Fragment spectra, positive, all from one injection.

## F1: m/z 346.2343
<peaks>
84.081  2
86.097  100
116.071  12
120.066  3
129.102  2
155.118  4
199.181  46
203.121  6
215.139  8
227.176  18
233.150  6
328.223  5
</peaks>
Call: Likely formula C16H31N3O5 ([M+H]+, ion C16H32N3O5+). Confidence 0.99. Observed at 161 s.
Assigned peaks: 86.097 C5H12N+ | 116.071 C5H10NO2+ | 155.118 C8H15N2O+ | 199.181 C11H23N2O+ | 215.139 C10H19N2O3+ | 227.176 C12H23N2O2+ | 233.150 C10H21N2O4+ | 328.223 C16H30N3O4+ (H2O lost)

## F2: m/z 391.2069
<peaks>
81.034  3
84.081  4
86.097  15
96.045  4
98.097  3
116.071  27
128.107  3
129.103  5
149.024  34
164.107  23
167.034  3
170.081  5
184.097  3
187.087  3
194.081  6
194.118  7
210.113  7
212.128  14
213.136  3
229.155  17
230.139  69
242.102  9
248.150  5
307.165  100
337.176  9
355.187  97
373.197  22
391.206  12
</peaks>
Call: Likely formula C17H30N2O8 ([M+H]+, ion C17H31N2O8+). Likely class: Carboxylic acids and derivatives. Confidence 0.99. Observed at 158 s.
Assigned peaks: 84.081 C5H10N+ | 86.097 C5H12N+ | 116.071 C5H10NO2+ | 129.103 C6H13N2O+ | 149.024 C8H5O3+ | 164.107 C10H14NO+ | 170.081 C8H12NO3+ | 194.081 C10H12NO3+ | 194.118 C11H16NO2+ | 210.113 C11H16NO3+ | 212.128 C11H18NO3+ | 229.155 C11H21N2O3+ | 230.139 C11H20NO4+ | 242.102 C11H16NO5+ | 248.150 C11H22NO5+ | 307.165 C16H23N2O4+ (CH8O4 lost) | 337.176 C17H25N2O5+ (3 H2O lost) | 355.187 C17H27N2O6+ (2 H2O lost) | 373.197 C17H29N2O7+ (H2O lost) | 391.206 C17H31N2O8+ precursor
Chance of each structure for C17H30N2O8 [M+H]+: CC(C)CC(NCC(=O)C(O)C(O)C(O)CO)C(=O)N1CCCC1C(=O)O (in silico) (0.15) | something else (0.85)

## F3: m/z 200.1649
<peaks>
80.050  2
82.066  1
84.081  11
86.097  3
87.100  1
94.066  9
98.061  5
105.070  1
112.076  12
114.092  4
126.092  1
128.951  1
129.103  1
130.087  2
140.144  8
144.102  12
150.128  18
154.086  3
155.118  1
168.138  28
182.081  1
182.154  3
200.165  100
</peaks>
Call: The ion is C11H22NO2+. Confidence 0.99. Observed at 150 s.
Assigned peaks: 80.050 C5H6N+ | 84.081 C5H10N+ | 86.097 C5H12N+ | 94.066 C6H8N+ | 98.061 C5H8NO+ | 112.076 C6H10NO+ (C5H12O lost) | 114.092 C6H12NO+ (C5H10O lost) | 126.092 C7H12NO+ (C4H10O lost) | 130.087 C6H12NO2+ (C5H10 lost) | 140.144 C9H18N+ (C2H4O2 lost) | 144.102 C7H14NO2+ (C4H8 lost) | 150.128 C10H16N+ (CH6O2 lost) | 168.138 C10H18NO+ (CH4O lost) | 182.154 C11H20NO+ (H2O lost) | 200.165 C11H22NO2+ precursor

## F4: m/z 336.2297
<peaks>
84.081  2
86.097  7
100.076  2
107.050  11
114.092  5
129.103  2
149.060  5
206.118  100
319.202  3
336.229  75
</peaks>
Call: Likely formula C18H29N3O3 ([M+H]+, ion C18H30N3O3+). Likely class: Phenols. Confidence 0.97. Observed at 157 s.
Assigned peaks: 86.097 C5H12N+ | 107.050 C7H7O+ | 114.092 C6H12NO+ | 149.060 C9H9O2+ | 206.118 C12H16NO2+ | 336.229 C18H30N3O3+ precursor
Chance of each structure for C18H29N3O3 [M+H]+: CC(=O)NCCCCNCCCNC(=O)CCc1ccc(O)cc1 (in silico) (0.22) | something else (0.78)

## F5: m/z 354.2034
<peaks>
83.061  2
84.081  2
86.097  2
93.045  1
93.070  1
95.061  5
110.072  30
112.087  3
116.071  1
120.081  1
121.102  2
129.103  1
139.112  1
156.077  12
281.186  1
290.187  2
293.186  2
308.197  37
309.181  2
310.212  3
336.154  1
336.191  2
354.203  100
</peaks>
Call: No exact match. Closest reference: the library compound, CCCCCCCCC(=O)NC(Cc1c[nH]cn1)C(=O)O ([M+H]+ 296.1969), shifted by +58.0055 (+C2H2O2). So [M+H]+ of C17H27N3O5. The scaffold is a hypothesis. Observed at 156 s.
Assigned peaks: 83.061 C4H7N2+ | 84.081 C5H10N+ | 86.097 C5H12N+ | 93.045 C5H5N2+ | 95.061 C5H7N2+ | 110.072 C5H8N3+ | 112.087 C5H10N3+ | 116.071 C5H10NO2+ | 120.081 C8H10N+ | 129.103 C6H13N2O+ | 156.077 C6H10N3O2+ | 281.186 C15H25N2O3+ (C2H3NO2 lost) | 290.187 C16H24N3O2+ (CH2O2 + H2O lost) | 293.186 C16H25N2O3+ (CH3NO2 lost) | 308.197 C16H26N3O3+ (CH2O2 lost) | 309.181 C16H25N2O4+ (CH3NO lost) | 310.212 C16H28N3O3+ (CO2 lost) | 354.203 C17H28N3O5+ precursor

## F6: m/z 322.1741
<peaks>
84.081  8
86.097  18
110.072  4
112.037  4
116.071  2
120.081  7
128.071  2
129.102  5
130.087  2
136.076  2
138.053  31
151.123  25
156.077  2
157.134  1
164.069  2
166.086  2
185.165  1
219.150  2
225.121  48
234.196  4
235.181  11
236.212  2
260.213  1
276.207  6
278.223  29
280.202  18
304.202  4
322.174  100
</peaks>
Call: Likely formula C14H25N3O4 ([M+Na]+, ion C14H25N3NaO4+). Confidence 0.90. Observed at 155 s.
Assigned peaks: 84.081 C5H10N+ | 86.097 C5H12N+ | 110.072 C5H8N3+ | 112.037 C3H7NNaO2+ | 116.071 C5H10NO2+ | 120.081 C8H10N+ | 128.071 C6H10NO2+ | 129.102 C6H13N2O+ | 130.087 C6H12NO2+ | 136.076 C8H10NO+ | 138.053 C5H9NNaO2+ | 151.123 C9H15N2+ | 156.077 C6H10N3O2+ | 164.069 C7H11NNaO2+ | 225.121 C9H18N2NaO3+ (C5H7NO lost) | 235.181 C14H23N2O+ (H2NNaO3 lost) | 322.174 C14H25N3NaO4+ precursor

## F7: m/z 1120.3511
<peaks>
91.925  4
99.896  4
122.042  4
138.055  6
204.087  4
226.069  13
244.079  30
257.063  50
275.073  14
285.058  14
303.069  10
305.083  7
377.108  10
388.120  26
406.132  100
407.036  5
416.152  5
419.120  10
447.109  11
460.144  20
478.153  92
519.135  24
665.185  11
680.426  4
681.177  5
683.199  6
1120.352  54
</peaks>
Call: No confident match or formula. Observed at 143 s.

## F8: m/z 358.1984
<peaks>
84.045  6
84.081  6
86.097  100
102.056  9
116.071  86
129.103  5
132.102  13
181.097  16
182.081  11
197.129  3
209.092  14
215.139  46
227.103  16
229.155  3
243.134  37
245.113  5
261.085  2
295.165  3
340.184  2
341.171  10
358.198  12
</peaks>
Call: Likely formula C16H27N3O6 ([M+H]+, ion C16H28N3O6+). Likely class: Carboxylic acids and derivatives. Confidence 0.98. Observed at 142 s.
Assigned peaks: 84.045 C4H6NO+ | 84.081 C5H10N+ | 86.097 C5H12N+ | 102.056 C4H8NO2+ | 116.071 C5H10NO2+ | 129.103 C6H13N2O+ | 132.102 C6H14NO2+ | 181.097 C9H13N2O2+ | 182.081 C9H12NO3+ | 209.092 C10H13N2O3+ | 215.139 C10H19N2O3+ | 227.103 C10H15N2O4+ | 243.134 C11H19N2O4+ | 245.113 C10H17N2O5+ | 341.171 C16H25N2O6+ (NH3 lost) | 358.198 C16H28N3O6+ precursor
Chance of each structure for C16H27N3O6 [M+H]+: Glu-Ile-Pro, CCC(C)C(NC(=O)C(N)CCC(=O)O)C(=O)N1CCCC1C(=O)O (0.05) | Glu-Leu-Pro, CC(C)CC(NC(=O)C(N)CCC(=O)O)C(=O)N1CCCC1C(=O)O (0.05) | Ile-Glu-Pro, CCC(C)C(N)C(=O)NC(CCC(=O)O)C(=O)N1CCCC1C(=O)O (0.04) | Leu-Glu-Pro, CC(C)CC(N)C(=O)NC(CCC(=O)O)C(=O)N1CCCC1C(=O)O (0.04) | something else (0.82)

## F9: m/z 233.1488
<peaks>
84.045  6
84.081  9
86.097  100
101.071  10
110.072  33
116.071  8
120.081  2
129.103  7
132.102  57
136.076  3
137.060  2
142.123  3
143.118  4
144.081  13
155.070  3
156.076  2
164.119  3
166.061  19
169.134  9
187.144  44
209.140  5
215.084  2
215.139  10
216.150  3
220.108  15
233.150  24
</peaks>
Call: Likely formula C10H20N2O4 ([M+H]+, ion C10H21N2O4+). Likely class: Carboxylic acids and derivatives. Confidence 0.96. Observed at 147 s.
Assigned peaks: 84.045 C4H6NO+ | 84.081 C5H10N+ | 86.097 C5H12N+ | 101.071 C4H9N2O+ | 116.071 C5H10NO2+ | 129.103 C6H13N2O+ | 132.102 C6H14NO2+ | 144.081 C10H10N+ (H11NO4 lost) | 169.134 C9H17N2O+ (CH2O2 + H2O lost) | 187.144 C9H19N2O2+ (CH2O2 lost) | 215.139 C10H19N2O3+ (H2O lost) | 233.150 C10H21N2O4+ precursor
Chance of each structure for C10H20N2O4 [M+H]+: Threonylleucine, CC(C)CC(NC(=O)C(N)C(C)O)C(=O)O (0.06) | Thr-Ile, CCC(C)C(NC(=O)C(N)C(C)O)C(=O)O (0.04) | something else (0.90)

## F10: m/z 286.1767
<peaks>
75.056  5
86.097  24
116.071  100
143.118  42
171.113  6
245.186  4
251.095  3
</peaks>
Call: Likely formula C13H23N3O4 ([M+H]+, ion C13H24N3O4+). Confidence 0.97. Observed at 159 s.
Assigned peaks: 75.056 C2H7N2O+ | 86.097 C5H12N+ | 116.071 C5H10NO2+ | 143.118 C7H15N2O+ | 171.113 C8H15N2O2+
Chance of each structure for C13H23N3O4 [M+H]+: Gly-Leu-Pro, CC(C)CC(NC(=O)CN)C(=O)N1CCCC1C(=O)O (0.14) | Ala-Val-Pro, CC(N)C(=O)NC(C(=O)N1CCCC1C(=O)O)C(C)C (0.09) | Gly-Ile-Pro, CCC(C)C(NC(=O)CN)C(=O)N1CCCC1C(=O)O (0.06) | CC(C)CC(N)C(=O)NCC(=O)N1CCCC1C(=O)O (0.06) | Val-Ala-Pro, CC(NC(=O)C(N)C(C)C)C(=O)N1CCCC1C(=O)O (0.03) | something else (0.62)

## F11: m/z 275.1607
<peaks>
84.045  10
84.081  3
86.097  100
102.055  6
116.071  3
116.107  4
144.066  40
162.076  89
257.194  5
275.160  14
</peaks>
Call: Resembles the [M+H]+ spectrum of Leu-Glu (CC(C)CC(N)C(=O)NC(CCC(=O)O)C(=O)O, m/z 261.1445); the precursor differs by +CH2. Likely C12H22N2O5, observed as [M+H]+. Suggests one more CH2 (methylated form or homolog). Treat the relationship as a lead only. Observed at 150 s.
Assigned peaks: 84.045 C4H6NO+ | 84.081 C5H10N+ | 86.097 C5H12N+ | 102.055 C4H8NO2+ | 116.071 C5H10NO2+ | 144.066 C6H10NO3+ | 162.076 C6H12NO4+ | 275.160 C12H23N2O5+ precursor

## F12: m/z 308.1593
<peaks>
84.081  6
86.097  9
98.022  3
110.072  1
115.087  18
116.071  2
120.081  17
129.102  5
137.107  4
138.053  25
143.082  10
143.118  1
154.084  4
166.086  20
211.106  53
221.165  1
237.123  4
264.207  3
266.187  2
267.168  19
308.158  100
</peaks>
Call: Likely formula C13H23N3O4 ([M+Na]+, ion C13H23N3NaO4+). Confidence 0.91. Observed at 160 s.
Assigned peaks: 84.081 C5H10N+ | 86.097 C5H12N+ | 98.022 C2H5NNaO2+ | 115.087 C5H11N2O+ | 120.081 C8H10N+ | 129.102 C6H13N2O+ | 137.107 C8H13N2+ | 138.053 C5H9NNaO2+ | 143.082 C6H11N2O2+ | 154.084 C6H13NNaO2+ | 166.086 C9H12NO2+ | 211.106 C8H16N2NaO3+ (C5H7NO lost) | 237.123 C12H17N2O3+ (CH6NNaO lost) | 308.158 C13H23N3NaO4+ precursor

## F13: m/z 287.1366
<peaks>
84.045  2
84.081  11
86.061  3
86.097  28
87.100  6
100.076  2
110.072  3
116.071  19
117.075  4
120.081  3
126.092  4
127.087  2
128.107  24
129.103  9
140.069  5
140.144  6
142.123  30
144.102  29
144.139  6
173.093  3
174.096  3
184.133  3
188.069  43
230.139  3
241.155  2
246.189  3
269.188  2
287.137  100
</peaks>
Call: Likely formula C14H20N2O3 ([M+Na]+, ion C14H20N2NaO3+). Likely class: Carboxylic acids and derivatives. Confidence 0.95. Observed at 155 s.
Assigned peaks: 84.045 C4H6NO+ | 84.081 C5H10N+ | 86.061 C4H8NO+ | 86.097 C5H12N+ | 100.076 C5H10NO+ | 116.071 C5H10NO2+ | 120.081 C8H10N+ | 126.092 C7H12NO+ | 127.087 C6H11N2O+ | 128.107 C7H14NO+ | 129.103 C6H13N2O+ | 140.069 C5H11NNaO2+ | 140.144 C9H18N+ | 142.123 C8H16NO+ | 144.102 C7H14NO2+ | 144.139 C8H18NO+ | 173.093 C7H13N2O3+ | 184.133 C10H18NO2+ | 188.069 C9H11NNaO2+ (C5H9NO lost) | 287.137 C14H20N2NaO3+ precursor

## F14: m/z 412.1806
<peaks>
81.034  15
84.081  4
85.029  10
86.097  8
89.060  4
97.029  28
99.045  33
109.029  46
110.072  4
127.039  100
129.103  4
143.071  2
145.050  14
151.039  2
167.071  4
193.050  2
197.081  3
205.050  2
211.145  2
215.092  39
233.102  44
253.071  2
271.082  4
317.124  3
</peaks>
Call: Likely formula C16H26O11 ([M+NH4]+, ion C16H30NO11+). Confidence 0.98. Observed at 158 s.
Assigned peaks: 81.034 C5H5O+ | 85.029 C4H5O2+ | 97.029 C5H5O2+ | 99.045 C5H7O2+ | 109.029 C6H5O2+ | 127.039 C6H7O3+ | 145.050 C6H9O4+ | 167.071 C9H11O3+ | 215.092 C10H15O5+ | 233.102 C10H17O6+

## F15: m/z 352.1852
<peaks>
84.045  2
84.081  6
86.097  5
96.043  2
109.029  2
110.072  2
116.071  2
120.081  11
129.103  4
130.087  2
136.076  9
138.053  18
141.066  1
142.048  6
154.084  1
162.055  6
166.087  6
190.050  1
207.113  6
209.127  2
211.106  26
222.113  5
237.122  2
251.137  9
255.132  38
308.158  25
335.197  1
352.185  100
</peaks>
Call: Likely formula C15H27N3O5 ([M+Na]+, ion C15H27N3NaO5+). Likely class: Carboxylic acids and derivatives. Confidence 0.98. Observed at 160 s.
Assigned peaks: 84.045 C4H6NO+ | 84.081 C5H10N+ | 86.097 C5H12N+ | 96.043 C3H7NNaO+ | 109.029 C6H5O2+ | 110.072 C5H8N3+ | 116.071 C5H10NO2+ | 120.081 C8H10N+ | 129.103 C6H13N2O+ | 130.087 C6H12NO2+ | 136.076 C8H10NO+ | 138.053 C5H9NNaO2+ | 142.048 C4H9NNaO3+ | 162.055 C9H8NO2+ | 166.087 C9H12NO2+ | 207.113 C11H15N2O2+ | 209.127 C9H18N2NaO2+ | 211.106 C8H16N2NaO3+ | 222.113 C12H16NO3+ | 237.122 C10H18N2NaO3+ | 251.137 C11H20N2NaO3+ | 255.132 C10H20N2NaO4+ (C5H7NO lost) | 308.158 C13H23N3NaO4+ (C2H4O lost) | 352.185 C15H27N3NaO5+ precursor

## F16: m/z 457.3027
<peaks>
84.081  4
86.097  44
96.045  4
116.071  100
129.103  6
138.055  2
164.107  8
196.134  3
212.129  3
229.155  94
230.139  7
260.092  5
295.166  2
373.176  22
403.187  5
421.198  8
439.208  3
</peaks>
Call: The ion is C22H41N4O6+. Likely class: Carboxylic acids and derivatives. Confidence 0.98. Observed at 140 s.
Assigned peaks: 86.097 C5H12N+ | 116.071 C5H10NO2+ | 129.103 C6H13N2O+ | 164.107 C10H14NO+ | 229.155 C11H21N2O3+ | 230.139 C11H20NO4+

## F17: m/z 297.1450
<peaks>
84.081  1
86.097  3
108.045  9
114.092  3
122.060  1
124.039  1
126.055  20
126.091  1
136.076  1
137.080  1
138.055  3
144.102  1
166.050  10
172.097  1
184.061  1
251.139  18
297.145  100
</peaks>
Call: The ion is C14H21N2O5+. Likely class: Carboxylic acids and derivatives. Confidence 0.99. Observed at 152 s.
Assigned peaks: 84.081 C5H10N+ | 86.097 C5H12N+ | 108.045 C6H6NO+ | 114.092 C6H12NO+ | 122.060 C7H8NO+ | 126.055 C6H8NO2+ | 136.076 C8H10NO+ | 138.055 C7H8NO2+ | 144.102 C7H14NO2+ | 166.050 C8H8NO3+ | 184.061 C8H10NO4+ | 251.139 C13H19N2O3+ (CH2O2 lost) | 297.145 C14H21N2O5+ precursor

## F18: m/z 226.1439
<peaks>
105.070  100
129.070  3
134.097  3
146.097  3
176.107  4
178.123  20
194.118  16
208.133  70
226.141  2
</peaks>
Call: Likely formula C12H19NO3 ([M+H]+, ion C12H20NO3+). Likely class: Benzene and substituted derivatives. Confidence 0.99. Observed at 155 s.
Assigned peaks: 105.070 C8H9+ | 178.123 C11H16NO+ (CH4O2 lost) | 194.118 C11H16NO2+ (CH4O lost) | 208.133 C12H18NO2+ (H2O lost)

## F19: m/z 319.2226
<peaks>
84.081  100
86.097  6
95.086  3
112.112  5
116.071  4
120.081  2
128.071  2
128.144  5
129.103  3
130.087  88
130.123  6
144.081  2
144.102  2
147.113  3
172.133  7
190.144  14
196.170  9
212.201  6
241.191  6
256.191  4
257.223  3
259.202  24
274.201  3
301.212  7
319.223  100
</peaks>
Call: Likely formula C15H30N2O5 ([M+H]+, ion C15H31N2O5+). Confidence 0.99. Observed at 140 s.
Assigned peaks: 84.081 C5H10N+ | 86.097 C5H12N+ | 112.112 C7H14N+ | 128.144 C8H18N+ | 130.087 C6H12NO2+ | 130.123 C7H16NO+ | 172.133 C9H18NO2+ | 190.144 C9H20NO3+ | 196.170 C12H22NO+ | 212.201 C13H26NO+ | 241.191 C13H25N2O2+ (C2H6O3 lost) | 259.202 C13H27N2O3+ (C2H4O2 lost) | 301.212 C15H29N2O4+ (H2O lost) | 319.223 C15H31N2O5+ precursor

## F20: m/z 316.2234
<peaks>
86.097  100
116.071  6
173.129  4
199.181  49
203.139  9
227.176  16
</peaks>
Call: Likely formula C15H29N3O4 ([M+H]+, ion C15H30N3O4+). Likely class: Polypeptides. Confidence 1.00. Observed at 150 s.
Assigned peaks: 86.097 C5H12N+ | 116.071 C5H10NO2+ | 199.181 C11H23N2O+ | 203.139 C9H19N2O3+ | 227.176 C12H23N2O2+ (C3H7NO2 lost)
Chance of each structure for C15H29N3O4 [M+H]+: Ile-Ile-Ala, CCC(C)C(N)C(=O)NC(C(=O)NC(C)C(=O)O)C(C)CC (0.09) | Leu-Leu-Ala, CC(C)CC(N)C(=O)NC(CC(C)C)C(=O)NC(C)C(=O)O (0.06) | Ile-Leu-Ala, CCC(C)C(N)C(=O)NC(CC(C)C)C(=O)NC(C)C(=O)O (0.06) | Leu-Ile-Ala, CCC(C)C(NC(=O)C(N)CC(C)C)C(=O)NC(C)C(=O)O (0.05) | something else (0.74)

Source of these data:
Species: Mus musculus
Instrument: Q Exactive
Study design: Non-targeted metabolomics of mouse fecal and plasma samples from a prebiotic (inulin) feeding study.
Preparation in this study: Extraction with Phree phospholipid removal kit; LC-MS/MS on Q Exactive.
Material: feces
Treatment: inulin prebiotic
Extract: Phree phospholipid removal kit
Study: Plasma and Fecal Samples
